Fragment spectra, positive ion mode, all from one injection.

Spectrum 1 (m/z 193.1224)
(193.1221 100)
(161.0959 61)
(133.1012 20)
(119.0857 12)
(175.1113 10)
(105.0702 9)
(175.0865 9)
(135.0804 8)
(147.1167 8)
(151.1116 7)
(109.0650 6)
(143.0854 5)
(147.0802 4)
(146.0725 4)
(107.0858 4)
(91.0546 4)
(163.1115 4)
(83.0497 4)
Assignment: Ion formula C12H17O2+; adduct and structure open. Confidence 1.00. Retention 6.4 min.
Peak formulas, by exact mass: 193.1221: C12H17O2+ (precursor); 175.1113: C12H15O+ (H2O lost); 163.1115: C11H15O+ (CH2O lost); 161.0959: C11H13O+ (CH4O lost); 151.1116: C10H15O+ (C2H2O lost); 147.1167: C11H15+ (CH2O2 lost); 147.0802: C10H11O+ (C2H6O lost); 143.0854: C11H11+ (CH6O2 lost); 119.0857: C9H11+ (C3H6O2 lost); 109.0650: C7H9O+ (C5H8O lost); 107.0858: C8H11+ (C4H6O2 lost); 105.0702: C8H9+ (C4H8O2 lost); 91.0546: C7H7+; 83.0497: C5H7O+

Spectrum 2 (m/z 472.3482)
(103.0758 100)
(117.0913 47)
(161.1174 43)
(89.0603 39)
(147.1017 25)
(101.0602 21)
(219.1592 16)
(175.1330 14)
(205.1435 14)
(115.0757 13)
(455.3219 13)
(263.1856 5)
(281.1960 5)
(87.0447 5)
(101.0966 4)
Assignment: Likely formula C22H46O9 ([M+NH4]+, ion C22H50NO9+). Class: Organooxygen compounds. Confidence 0.94. Retention 6.4 min.
Peak formulas, by exact mass: 455.3219: C22H47O9+ (NH3 lost); 281.1960: C13H29O6+; 219.1592: C11H23O4+; 205.1435: C10H21O4+; 175.1330: C9H19O3+; 161.1174: C8H17O3+; 147.1017: C7H15O3+; 117.0913: C6H13O2+; 115.0757: C6H11O2+; 103.0758: C5H11O2+; 101.0966: C6H13O+; 101.0602: C5H9O2+; 89.0603: C4H9O2+; 87.0447: C4H7O2+

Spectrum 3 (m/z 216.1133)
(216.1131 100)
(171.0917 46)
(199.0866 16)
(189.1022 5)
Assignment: Likely formula C12H13N3O ([M+H]+, ion C12H14N3O+). Confidence 0.98. Retention 6.4 min.
Peak formulas, by exact mass: 216.1131: C12H14N3O+ (precursor); 199.0866: C12H11N2O+ (NH3 lost); 189.1022: C11H13N2O+ (HCN lost); 171.0917: C11H11N2+ (CH3NO lost)

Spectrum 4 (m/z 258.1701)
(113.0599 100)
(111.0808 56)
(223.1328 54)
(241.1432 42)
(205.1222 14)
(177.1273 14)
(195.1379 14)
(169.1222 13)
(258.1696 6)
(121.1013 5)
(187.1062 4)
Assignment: Ion formula C13H24NO4+; adduct and structure open. Class: Lactones. Confidence 1.00. Retention 6.4 min.
Peak formulas, by exact mass: 258.1696: C13H24NO4+ (precursor); 241.1432: C13H21O4+ (NH3 lost); 223.1328: C13H19O3+ (H2O + NH3 lost); 205.1222: C13H17O2+ (2 H2O + NH3 lost); 195.1379: C12H19O2+ (CH5NO2 lost); 177.1273: C12H17O+ (CH7NO3 lost); 169.1222: C10H17O2+ (C3H7NO2 lost); 113.0599: C6H9O2+; 111.0808: C7H11O+

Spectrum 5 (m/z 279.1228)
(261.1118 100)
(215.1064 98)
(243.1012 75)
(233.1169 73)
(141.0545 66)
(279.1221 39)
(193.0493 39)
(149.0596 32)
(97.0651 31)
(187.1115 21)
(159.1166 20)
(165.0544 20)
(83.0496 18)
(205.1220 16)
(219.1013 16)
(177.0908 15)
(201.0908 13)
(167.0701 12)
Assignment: Ion formula C15H19O5+; adduct and structure open. Confidence 1.00. Retention 6.5 min.
Peak formulas, by exact mass: 279.1221: C15H19O5+ (precursor); 261.1118: C15H17O4+ (H2O lost); 243.1012: C15H15O3+ (2 H2O lost); 233.1169: C14H17O3+ (CH2O2 lost); 219.1013: C13H15O3+ (C2H4O2 lost); 215.1064: C14H15O2+ (CH2O2 + H2O lost); 205.1220: C13H17O2+ (C2H2O3 lost); 201.0908: C13H13O2+ (C2H6O3 lost); 193.0493: C10H9O4+ (C5H10O lost); 187.1115: C13H15O+ (C2H4O4 lost); 177.0908: C11H13O2+; 167.0701: C9H11O3+; 165.0544: C9H9O3+; 159.1166: C12H15+; 149.0596: C9H9O2+; 141.0545: C7H9O3+; 97.0651: C6H9O+; 83.0496: C5H7O+

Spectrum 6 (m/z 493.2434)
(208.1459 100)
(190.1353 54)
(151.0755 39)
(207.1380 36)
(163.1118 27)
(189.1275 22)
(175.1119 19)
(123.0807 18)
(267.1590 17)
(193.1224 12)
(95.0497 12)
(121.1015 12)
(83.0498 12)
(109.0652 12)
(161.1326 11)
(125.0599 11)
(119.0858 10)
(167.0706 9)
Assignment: Ion formula C26H37O9+; adduct and structure open. Confidence 0.92. Retention 6.5 min.
Peak formulas, by exact mass: 267.1590: C15H23O4+; 208.1459: C13H20O2+•; 207.1380: C13H19O2+; 193.1224: C12H17O2+; 190.1353: C13H18O+•; 189.1275: C13H17O+; 175.1119: C12H15O+; 167.0706: C9H11O3+; 163.1118: C11H15O+; 161.1326: C12H17+; 151.0755: C9H11O2+; 125.0599: C7H9O2+; 119.0858: C9H11+; 109.0652: C7H9O+; 95.0497: C6H7O+; 83.0498: C5H7O+

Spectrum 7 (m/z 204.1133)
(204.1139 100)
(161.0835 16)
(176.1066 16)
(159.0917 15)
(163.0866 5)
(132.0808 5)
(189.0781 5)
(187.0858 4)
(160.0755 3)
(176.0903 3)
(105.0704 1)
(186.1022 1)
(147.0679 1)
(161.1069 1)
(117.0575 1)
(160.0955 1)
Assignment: Ion formula C11H14N3O+; adduct and structure open. Confidence 0.97. Retention 6.5 min.
Peak formulas, by exact mass: 204.1139: C11H14N3O+ (precursor); 187.0858: C11H11N2O+ (NH3 lost); 186.1022: C11H12N3+ (H2O lost); 163.0866: C9H11N2O+ (C2H3N lost); 161.1069: C10H13N2+ (HNCO lost); 161.0835: C10H11NO+•; 160.0755: C10H10NO+ (CH4N2 lost); 159.0917: C10H11N2+ (CH3NO lost); 132.0808: C9H10N+ (C2H4N2O lost); 105.0704: C8H9+ (C3H5N3O lost)

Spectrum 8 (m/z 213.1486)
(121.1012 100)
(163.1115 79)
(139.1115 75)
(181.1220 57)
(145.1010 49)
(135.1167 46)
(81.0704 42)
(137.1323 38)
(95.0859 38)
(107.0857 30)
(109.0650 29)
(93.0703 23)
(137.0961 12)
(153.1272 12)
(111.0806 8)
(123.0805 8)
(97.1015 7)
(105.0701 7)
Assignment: Likely formula C12H20O3 ([M+H]+, ion C12H21O3+). Confidence 0.87. Retention 6.5 min.
Peak formulas, by exact mass: 181.1220: C11H17O2+ (CH4O lost); 163.1115: C11H15O+ (CH6O2 lost); 153.1272: C10H17O+ (C2H4O2 lost); 139.1115: C9H15O+ (C3H6O2 lost); 137.1323: C10H17+ (C2H4O3 lost); 137.0961: C9H13O+ (C3H8O2 lost); 135.1167: C10H15+ (C2H6O3 lost); 111.0806: C7H11O+; 109.0650: C7H9O+; 107.0857: C8H11+; 105.0701: C8H9+; 97.1015: C7H13+; 95.0859: C7H11+; 93.0703: C7H9+; 81.0704: C6H9+

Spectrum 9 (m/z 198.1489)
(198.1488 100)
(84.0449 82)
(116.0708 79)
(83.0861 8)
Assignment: Ion formula C11H20NO2+; adduct and structure open. Confidence 1.00. Retention 6.5 min.
Peak formulas, by exact mass: 198.1488: C11H20NO2+ (precursor); 116.0708: C5H10NO2+ (C6H10 lost); 84.0449: C4H6NO+; 83.0861: C6H11+

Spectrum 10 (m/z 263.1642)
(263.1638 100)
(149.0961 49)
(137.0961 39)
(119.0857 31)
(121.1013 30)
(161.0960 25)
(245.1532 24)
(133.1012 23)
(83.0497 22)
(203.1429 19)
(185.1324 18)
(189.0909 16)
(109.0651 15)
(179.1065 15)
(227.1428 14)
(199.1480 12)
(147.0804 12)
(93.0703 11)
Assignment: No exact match. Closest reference: Rupestonic acid, C=C(C(=O)O)C1CCC(C)C2CC(=O)C(C)=C2C1 ([M+H]+ 249.1485), shifted by +14.0157 (+CH2). 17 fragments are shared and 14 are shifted. Ion C16H23O3+, neutral C16H22O3. The link is tentative. Retention 6.5 min.
Peak formulas, by exact mass: 263.1638: C16H23O3+ (precursor); 245.1532: C16H21O2+ (H2O lost); 227.1428: C16H19O+ (2 H2O lost); 203.1429: C14H19O+ (C2H4O2 lost); 199.1480: C15H19+ (CH2O2 + H2O lost); 189.0909: C12H13O2+ (C4H10O lost); 185.1324: C14H17+ (C2H6O3 lost); 161.0960: C11H13O+; 147.0804: C10H11O+; 137.0961: C9H13O+; 119.0857: C9H11+; 109.0651: C7H9O+; 93.0703: C7H9+; 83.0497: C5H7O+

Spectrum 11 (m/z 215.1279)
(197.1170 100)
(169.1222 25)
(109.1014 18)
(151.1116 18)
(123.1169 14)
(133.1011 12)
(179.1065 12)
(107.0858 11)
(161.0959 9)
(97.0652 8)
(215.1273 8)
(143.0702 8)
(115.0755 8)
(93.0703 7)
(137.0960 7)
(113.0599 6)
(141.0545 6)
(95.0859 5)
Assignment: Likely formula C11H18O4 ([M+H]+, ion C11H19O4+). Confidence 0.95. Retention 6.5 min.
Peak formulas, by exact mass: 215.1273: C11H19O4+ (precursor); 197.1170: C11H17O3+ (H2O lost); 179.1065: C11H15O2+ (2 H2O lost); 169.1222: C10H17O2+ (CH2O2 lost); 161.0959: C11H13O+ (3 H2O lost); 151.1116: C10H15O+ (CH2O2 + H2O lost); 143.0702: C7H11O3+ (C4H8O lost); 141.0545: C7H9O3+ (C4H10O lost); 137.0960: C9H13O+ (C2H6O3 lost); 123.1169: C9H15+ (C2H4O4 lost); 115.0755: C6H11O2+; 113.0599: C6H9O2+; 109.1014: C8H13+; 107.0858: C8H11+; 97.0652: C6H9O+; 95.0859: C7H11+; 93.0703: C7H9+

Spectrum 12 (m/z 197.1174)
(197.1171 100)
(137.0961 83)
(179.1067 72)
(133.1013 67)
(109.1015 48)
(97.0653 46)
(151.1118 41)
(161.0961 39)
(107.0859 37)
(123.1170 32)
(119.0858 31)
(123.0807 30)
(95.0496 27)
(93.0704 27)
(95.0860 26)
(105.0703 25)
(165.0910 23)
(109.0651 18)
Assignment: Ion formula C11H17O3+; adduct and structure open. Confidence 1.00. Co-elutes with scan 11, which gives this ion as a fragment: possibly formed in the source. Retention 6.6 min.
Peak formulas, by exact mass: 197.1171: C11H17O3+ (precursor); 179.1067: C11H15O2+ (H2O lost); 165.0910: C10H13O2+ (CH4O lost); 161.0961: C11H13O+ (2 H2O lost); 151.1118: C10H15O+ (CH2O2 lost); 137.0961: C9H13O+ (C2H4O2 lost); 123.1170: C9H15+ (C2H2O3 lost); 119.0858: C9H11+ (C2H6O3 lost); 109.1015: C8H13+ (C3H4O3 lost); 109.0651: C7H9O+ (C4H8O2 lost); 107.0859: C8H11+ (C3H6O3 lost); 105.0703: C8H9+ (C3H8O3 lost); 97.0653: C6H9O+; 95.0860: C7H11+; 95.0496: C6H7O+; 93.0704: C7H9+

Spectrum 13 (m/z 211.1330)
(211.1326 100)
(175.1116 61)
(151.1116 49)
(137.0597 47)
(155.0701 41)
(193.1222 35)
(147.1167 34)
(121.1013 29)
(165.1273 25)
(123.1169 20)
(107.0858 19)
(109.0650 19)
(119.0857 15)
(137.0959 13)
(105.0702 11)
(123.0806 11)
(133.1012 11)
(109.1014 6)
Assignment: Likely formula C12H18O3 ([M+H]+, ion C12H19O3+). Confidence 0.78. Retention 6.6 min.
Peak formulas, by exact mass: 211.1326: C12H19O3+ (precursor); 193.1222: C12H17O2+ (H2O lost); 175.1116: C12H15O+ (2 H2O lost); 165.1273: C11H17O+ (CH2O2 lost); 155.0701: C8H11O3+ (C4H8 lost); 151.1116: C10H15O+ (C2H4O2 lost); 147.1167: C11H15+ (CH2O2 + H2O lost); 137.0959: C9H13O+ (C3H6O2 lost); 137.0597: C8H9O2+ (C4H10O lost); 123.1169: C9H15+ (C3H4O3 lost); 119.0857: C9H11+ (C3H8O3 lost); 109.1014: C8H13+; 109.0650: C7H9O+; 107.0858: C8H11+; 105.0702: C8H9+

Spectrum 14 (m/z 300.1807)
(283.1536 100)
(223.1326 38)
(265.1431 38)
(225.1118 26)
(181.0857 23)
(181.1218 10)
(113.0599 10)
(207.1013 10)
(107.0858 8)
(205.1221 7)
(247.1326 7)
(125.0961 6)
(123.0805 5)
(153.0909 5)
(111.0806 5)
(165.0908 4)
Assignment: Likely formula C15H22O5 ([M+NH4]+, ion C15H26NO5+). Confidence 0.99. Retention 6.6 min.
Peak formulas, by exact mass: 283.1536: C15H23O5+ (NH3 lost); 265.1431: C15H21O4+ (H2O + NH3 lost); 247.1326: C15H19O3+ (2 H2O + NH3 lost); 225.1118: C12H17O4+ (C3H9NO lost); 223.1326: C13H19O3+ (C2H7NO2 lost); 207.1013: C12H15O3+ (C3H11NO2 lost); 205.1221: C13H17O2+ (C2H9NO3 lost); 181.1218: C11H17O2+; 181.0857: C10H13O3+; 165.0908: C10H13O2+; 153.0909: C9H13O2+; 125.0961: C8H13O+; 113.0599: C6H9O2+; 111.0806: C7H11O+; 107.0858: C8H11+

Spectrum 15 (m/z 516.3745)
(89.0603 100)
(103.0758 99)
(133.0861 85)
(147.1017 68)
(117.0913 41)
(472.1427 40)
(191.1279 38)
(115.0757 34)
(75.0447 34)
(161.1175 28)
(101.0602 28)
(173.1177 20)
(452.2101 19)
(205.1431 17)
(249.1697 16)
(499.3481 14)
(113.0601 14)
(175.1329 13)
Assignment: Likely formula C24H50O10 ([M+NH4]+, ion C24H54NO10+). Confidence 0.96. Retention 6.6 min.
Peak formulas, by exact mass: 499.3481: C24H51O10+ (NH3 lost); 249.1697: C12H25O5+; 205.1431: C10H21O4+; 191.1279: C9H19O4+; 175.1329: C9H19O3+; 173.1177: C9H17O3+; 161.1175: C8H17O3+; 147.1017: C7H15O3+; 117.0913: C6H13O2+; 115.0757: C6H11O2+; 113.0601: C6H9O2+; 103.0758: C5H11O2+; 101.0602: C5H9O2+; 89.0603: C4H9O2+; 75.0447: C3H7O2+

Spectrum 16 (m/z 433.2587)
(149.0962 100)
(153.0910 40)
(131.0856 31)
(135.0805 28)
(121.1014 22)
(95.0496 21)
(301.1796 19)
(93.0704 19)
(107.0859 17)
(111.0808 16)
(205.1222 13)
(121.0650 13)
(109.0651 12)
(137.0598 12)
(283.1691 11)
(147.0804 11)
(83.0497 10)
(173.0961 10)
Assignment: Ion formula C25H37O6+; adduct and structure open. Confidence 1.00. Retention 6.6 min.
Peak formulas, by exact mass: 301.1796: C19H25O3+; 283.1691: C19H23O2+; 205.1222: C13H17O2+; 173.0961: C12H13O+; 153.0910: C9H13O2+; 147.0804: C10H11O+; 137.0598: C8H9O2+; 131.0856: C10H11+; 121.0650: C8H9O+; 111.0808: C7H11O+; 109.0651: C7H9O+; 107.0859: C8H11+; 95.0496: C6H7O+; 93.0704: C7H9+; 83.0497: C5H7O+

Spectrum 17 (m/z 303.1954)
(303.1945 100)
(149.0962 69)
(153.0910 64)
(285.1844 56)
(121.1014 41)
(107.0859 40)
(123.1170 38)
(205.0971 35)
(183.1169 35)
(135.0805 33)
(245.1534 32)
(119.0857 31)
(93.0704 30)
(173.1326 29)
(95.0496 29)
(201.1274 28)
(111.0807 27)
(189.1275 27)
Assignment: Ion formula C19H27O3+; adduct and structure open. Confidence 1.00. Retention 6.6 min.
Peak formulas, by exact mass: 303.1945: C19H27O3+ (precursor); 285.1844: C19H25O2+ (H2O lost); 245.1534: C16H21O2+ (C3H6O lost); 201.1274: C14H17O+; 189.1275: C13H17O+; 183.1169: C14H15+; 173.1326: C13H17+; 153.0910: C9H13O2+; 123.1170: C9H15+; 119.0857: C9H11+; 111.0807: C7H11O+; 107.0859: C8H11+; 95.0496: C6H7O+; 93.0704: C7H9+

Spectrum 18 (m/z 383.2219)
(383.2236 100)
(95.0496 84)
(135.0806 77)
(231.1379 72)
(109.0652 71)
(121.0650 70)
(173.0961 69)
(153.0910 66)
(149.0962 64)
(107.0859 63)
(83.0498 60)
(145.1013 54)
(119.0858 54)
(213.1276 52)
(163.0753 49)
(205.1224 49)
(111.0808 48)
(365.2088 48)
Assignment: Ion formula C24H31O4+; adduct and structure open. Confidence 1.00. Retention 6.6 min.
Peak formulas, by exact mass: 383.2236: C24H31O4+ (precursor); 231.1379: C15H19O2+; 213.1276: C15H17O+; 205.1224: C13H17O2+; 173.0961: C12H13O+; 163.0753: C10H11O2+; 153.0910: C9H13O2+; 121.0650: C8H9O+; 119.0858: C9H11+; 111.0808: C7H11O+; 109.0652: C7H9O+; 107.0859: C8H11+; 95.0496: C6H7O+; 83.0498: C5H7O+

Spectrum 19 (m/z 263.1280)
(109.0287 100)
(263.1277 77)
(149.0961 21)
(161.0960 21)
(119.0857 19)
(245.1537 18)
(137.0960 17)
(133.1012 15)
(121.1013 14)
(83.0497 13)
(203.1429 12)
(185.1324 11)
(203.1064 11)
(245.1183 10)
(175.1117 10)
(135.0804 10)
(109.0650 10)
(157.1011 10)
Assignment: Ion formula C15H19O4+; adduct and structure open. Confidence 1.00. Retention 6.7 min.
Peak formulas, by exact mass: 263.1277: C15H19O4+ (precursor); 245.1183: C15H17O3+ (H2O lost); 203.1064: C13H15O2+ (C2H4O2 lost); 185.1324: C14H17+ (CH2O4 lost); 175.1117: C12H15O+ (C3H4O3 lost); 161.0960: C11H13O+; 157.1011: C12H13+; 137.0960: C9H13O+; 119.0857: C9H11+; 109.0650: C7H9O+; 109.0287: C6H5O2+; 83.0497: C5H7O+

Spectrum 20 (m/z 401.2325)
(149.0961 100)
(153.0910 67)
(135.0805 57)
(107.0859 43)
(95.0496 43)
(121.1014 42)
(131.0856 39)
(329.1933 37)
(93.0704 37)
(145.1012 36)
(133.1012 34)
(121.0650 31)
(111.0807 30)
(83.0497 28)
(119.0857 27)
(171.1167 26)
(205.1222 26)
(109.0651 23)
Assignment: Likely formula C24H32O5 ([M+H]+, ion C24H33O5+). Confidence 0.85. Retention 6.7 min.
Peak formulas, by exact mass: 205.1222: C13H17O2+; 171.1167: C13H15+; 153.0910: C9H13O2+; 131.0856: C10H11+; 121.0650: C8H9O+; 119.0857: C9H11+; 111.0807: C7H11O+; 109.0651: C7H9O+; 107.0859: C8H11+; 95.0496: C6H7O+; 93.0704: C7H9+; 83.0497: C5H7O+

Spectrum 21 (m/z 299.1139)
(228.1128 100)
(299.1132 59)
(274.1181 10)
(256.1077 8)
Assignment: Likely formula C15H14N4O3 ([M+H]+, ion C15H15N4O3+). Confidence 0.80. Retention 6.7 min.
Peak formulas, by exact mass: 299.1132: C15H15N4O3+ (precursor); 256.1077: C14H14N3O2+ (HNCO lost); 228.1128: C13H14N3O+ (C2HNO2 lost)

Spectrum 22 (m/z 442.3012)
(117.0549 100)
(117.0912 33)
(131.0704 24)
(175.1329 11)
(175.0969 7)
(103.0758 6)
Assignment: Likely formula C20H40O9 ([M+NH4]+, ion C20H44NO9+). Confidence 0.97. Retention 6.7 min.
Peak formulas, by exact mass: 175.1329: C9H19O3+; 175.0969: C8H15O4+; 131.0704: C6H11O3+; 117.0912: C6H13O2+; 117.0549: C5H9O3+; 103.0758: C5H11O2+

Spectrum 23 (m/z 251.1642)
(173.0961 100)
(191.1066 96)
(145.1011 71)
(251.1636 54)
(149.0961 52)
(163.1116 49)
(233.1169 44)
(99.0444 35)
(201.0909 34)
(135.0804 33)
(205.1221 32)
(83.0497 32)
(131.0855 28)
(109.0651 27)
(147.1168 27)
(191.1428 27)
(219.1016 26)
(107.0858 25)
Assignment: Ion formula C15H23O3+; adduct and structure open. Confidence 1.00. Retention 6.7 min.
Peak formulas, by exact mass: 251.1636: C15H23O3+ (precursor); 205.1221: C13H17O2+ (C2H6O lost); 191.1428: C13H19O+ (C2H4O2 lost); 191.1066: C12H15O2+ (C3H8O lost); 173.0961: C12H13O+ (C3H10O2 lost); 163.1116: C11H15O+ (C4H8O2 lost); 147.1168: C11H15+; 131.0855: C10H11+; 109.0651: C7H9O+; 107.0858: C8H11+; 99.0444: C5H7O2+; 83.0497: C5H7O+

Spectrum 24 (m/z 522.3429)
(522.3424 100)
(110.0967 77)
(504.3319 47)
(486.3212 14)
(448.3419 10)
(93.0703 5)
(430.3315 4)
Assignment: Ion formula C29H48NO7+; adduct and structure open. Confidence 1.00. Retention 6.7 min.
Peak formulas, by exact mass: 522.3424: C29H48NO7+ (precursor); 504.3319: C29H46NO6+ (H2O lost); 486.3212: C29H44NO5+ (2 H2O lost); 448.3419: C27H46NO4+ (C2H2O3 lost); 430.3315: C27H44NO3+ (C2H4O4 lost); 110.0967: C7H12N+; 93.0703: C7H9+

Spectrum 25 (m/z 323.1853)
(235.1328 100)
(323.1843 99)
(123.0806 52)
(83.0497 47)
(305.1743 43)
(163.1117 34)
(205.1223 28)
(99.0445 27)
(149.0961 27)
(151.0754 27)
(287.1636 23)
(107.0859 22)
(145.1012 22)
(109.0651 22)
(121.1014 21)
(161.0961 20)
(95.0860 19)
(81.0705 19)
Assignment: Ion formula C18H27O5+; adduct and structure open. Confidence 1.00. Retention 6.7 min.
Peak formulas, by exact mass: 323.1843: C18H27O5+ (precursor); 305.1743: C18H25O4+ (H2O lost); 287.1636: C18H23O3+ (2 H2O lost); 235.1328: C14H19O3+ (C4H8O2 lost); 205.1223: C13H17O2+; 163.1117: C11H15O+; 161.0961: C11H13O+; 151.0754: C9H11O2+; 109.0651: C7H9O+; 107.0859: C8H11+; 99.0445: C5H7O2+; 95.0860: C7H11+; 83.0497: C5H7O+; 81.0705: C6H9+

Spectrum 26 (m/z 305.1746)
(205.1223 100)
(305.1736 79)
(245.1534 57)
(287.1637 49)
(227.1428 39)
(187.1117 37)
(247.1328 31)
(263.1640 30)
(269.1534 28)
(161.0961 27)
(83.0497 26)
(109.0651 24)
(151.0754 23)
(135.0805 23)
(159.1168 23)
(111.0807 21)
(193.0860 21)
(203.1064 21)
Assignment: Ion formula C18H25O4+; adduct and structure open. Confidence 1.00. Retention 6.8 min.
Peak formulas, by exact mass: 305.1736: C18H25O4+ (precursor); 287.1637: C18H23O3+ (H2O lost); 269.1534: C18H21O2+ (2 H2O lost); 263.1640: C16H23O3+ (C2H2O lost); 247.1328: C15H19O3+ (C3H6O lost); 245.1534: C16H21O2+ (C2H4O2 lost); 227.1428: C16H19O+ (C2H6O3 lost); 205.1223: C13H17O2+; 203.1064: C13H15O2+; 193.0860: C11H13O3+; 187.1117: C13H15O+; 161.0961: C11H13O+; 159.1168: C12H15+; 151.0754: C9H11O2+; 111.0807: C7H11O+; 109.0651: C7H9O+; 83.0497: C5H7O+

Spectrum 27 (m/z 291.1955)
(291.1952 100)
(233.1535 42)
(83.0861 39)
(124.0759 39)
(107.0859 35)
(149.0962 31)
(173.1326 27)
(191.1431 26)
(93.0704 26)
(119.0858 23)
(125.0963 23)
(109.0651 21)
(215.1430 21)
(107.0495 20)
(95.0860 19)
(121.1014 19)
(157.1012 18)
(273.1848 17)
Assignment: Ion formula C18H27O3+; adduct and structure open. Confidence 0.99. Retention 6.8 min.
Peak formulas, by exact mass: 291.1952: C18H27O3+ (precursor); 273.1848: C18H25O2+ (H2O lost); 233.1535: C15H21O2+ (C3H6O lost); 215.1430: C15H19O+ (C3H8O2 lost); 191.1431: C13H19O+; 173.1326: C13H17+; 157.1012: C12H13+; 125.0963: C8H13O+; 119.0858: C9H11+; 109.0651: C7H9O+; 107.0859: C8H11+; 107.0495: C7H7O+; 95.0860: C7H11+; 93.0704: C7H9+; 83.0861: C6H11+

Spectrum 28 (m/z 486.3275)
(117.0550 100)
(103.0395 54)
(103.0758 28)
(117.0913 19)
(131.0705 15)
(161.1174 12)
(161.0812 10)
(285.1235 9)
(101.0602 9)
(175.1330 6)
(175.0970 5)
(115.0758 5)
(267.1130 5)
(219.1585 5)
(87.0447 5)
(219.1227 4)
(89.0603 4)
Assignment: Likely formula C22H44O10 ([M+NH4]+, ion C22H48NO10+). Class: Carboxylic acids and derivatives. Confidence 0.95. Retention 6.8 min.
Peak formulas, by exact mass: 219.1585: C11H23O4+; 219.1227: C10H19O5+; 175.1330: C9H19O3+; 175.0970: C8H15O4+; 161.1174: C8H17O3+; 161.0812: C7H13O4+; 131.0705: C6H11O3+; 117.0913: C6H13O2+; 117.0550: C5H9O3+; 115.0758: C6H11O2+; 103.0758: C5H11O2+; 103.0395: C4H7O3+; 101.0602: C5H9O2+; 89.0603: C4H9O2+; 87.0447: C4H7O2+

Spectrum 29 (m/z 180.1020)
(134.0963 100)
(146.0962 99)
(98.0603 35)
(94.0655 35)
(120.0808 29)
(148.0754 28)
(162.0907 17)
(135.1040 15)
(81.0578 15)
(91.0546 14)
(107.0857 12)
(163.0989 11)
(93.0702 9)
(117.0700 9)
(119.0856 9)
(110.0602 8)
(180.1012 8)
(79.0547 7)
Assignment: Likely formula C10H13NO2 ([M+H]+, ion C10H14NO2+). Confidence 0.97. Retention 6.8 min.
Peak formulas, by exact mass: 180.1012: C10H14NO2+ (precursor); 163.0989: C10H13NO+•; 162.0907: C10H12NO+ (H2O lost); 148.0754: C9H10NO+ (CH4O lost); 135.1040: C9H13N+•; 134.0963: C9H12N+ (CH2O2 lost); 120.0808: C8H10N+ (C2H4O2 lost); 119.0856: C9H11+ (CH3NO2 lost); 117.0700: C9H9+ (CH5NO2 lost); 110.0602: C6H8NO+ (C4H6O lost); 107.0857: C8H11+ (C2H3NO2 lost); 98.0603: C5H8NO+ (C5H6O lost); 94.0655: C6H8N+ (C4H6O2 lost); 93.0702: C7H9+ (C3H5NO2 lost); 91.0546: C7H7+ (C3H7NO2 lost); 79.0547: C6H7+

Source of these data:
Study organism: Bacillariophyta
MS platform: Q Exactive
Preparation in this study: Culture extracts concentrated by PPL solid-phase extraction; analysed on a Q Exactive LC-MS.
Extract: PPL solid-phase extraction
Project: Non-targeted metabolomics of diatom culture extracts
